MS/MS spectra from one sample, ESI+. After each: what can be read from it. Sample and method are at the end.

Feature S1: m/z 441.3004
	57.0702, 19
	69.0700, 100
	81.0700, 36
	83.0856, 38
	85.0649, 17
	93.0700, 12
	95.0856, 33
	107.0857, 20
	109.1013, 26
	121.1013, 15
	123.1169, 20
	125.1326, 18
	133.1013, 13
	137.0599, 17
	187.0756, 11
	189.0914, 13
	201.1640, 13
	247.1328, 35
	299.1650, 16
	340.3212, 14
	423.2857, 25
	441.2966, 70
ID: Unknown. Elutes at 7.8 min.

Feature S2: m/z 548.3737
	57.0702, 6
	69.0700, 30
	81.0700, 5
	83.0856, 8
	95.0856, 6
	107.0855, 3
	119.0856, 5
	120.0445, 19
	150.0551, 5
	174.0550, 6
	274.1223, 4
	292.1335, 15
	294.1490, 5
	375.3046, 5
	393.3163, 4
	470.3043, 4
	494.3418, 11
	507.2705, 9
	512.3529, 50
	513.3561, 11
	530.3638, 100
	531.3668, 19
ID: Ion formula probably C35H50NO4+. Elutes at 7.9 min.
Peaks:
57.0702 = C4H9+
69.0700 = C5H9+
81.0700 = C6H9+
83.0856 = C6H11+
95.0856 = C7H11+
119.0856 = C9H11+
120.0445 = C7H6NO+
150.0551 = C8H8NO2+
174.0550 = C10H8NO2+
292.1335 = C19H18NO2+
294.1490 = C19H20NO2+
375.3046 = C28H39+
494.3418 = C35H44NO+ (loss of 3 H2O)
512.3529 = C35H46NO2+ (loss of 2 H2O)
530.3638 = C35H48NO3+ (loss of H2O)

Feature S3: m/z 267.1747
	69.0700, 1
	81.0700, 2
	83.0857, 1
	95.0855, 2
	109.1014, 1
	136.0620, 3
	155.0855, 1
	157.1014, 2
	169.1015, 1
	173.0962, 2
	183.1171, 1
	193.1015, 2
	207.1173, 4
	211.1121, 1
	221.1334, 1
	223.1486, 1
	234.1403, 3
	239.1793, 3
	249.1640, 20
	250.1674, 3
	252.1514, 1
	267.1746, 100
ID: Composition C19H23O+; not identified further. Elutes at 7.9 min.
Peaks:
69.0700 = C5H9+
81.0700 = C6H9+
83.0857 = C6H11+
95.0855 = C7H11+
109.1014 = C8H13+
155.0855 = C12H11+
157.1014 = C12H13+
169.1015 = C13H13+ (loss of C6H10O)
173.0962 = C12H13O+ (loss of C7H10)
183.1171 = C14H15+ (loss of C5H8O)
193.1015 = C15H13+ (loss of C4H10O)
207.1173 = C16H15+ (loss of C3H8O)
211.1121 = C15H15O+ (loss of C4H8)
221.1334 = C17H17+ (loss of C2H6O)
223.1486 = C17H19+ (loss of C2H4O)
234.1403 = C18H18+•
239.1793 = C18H23+ (loss of CO)
249.1640 = C19H21+ (loss of H2O)
267.1746 = precursor

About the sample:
Organism or sample type: Alternaria
MS platform: Q Exactive
This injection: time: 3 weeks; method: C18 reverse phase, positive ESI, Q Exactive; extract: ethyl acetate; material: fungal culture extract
Project: Chemical and Genetic Fungal Diversity
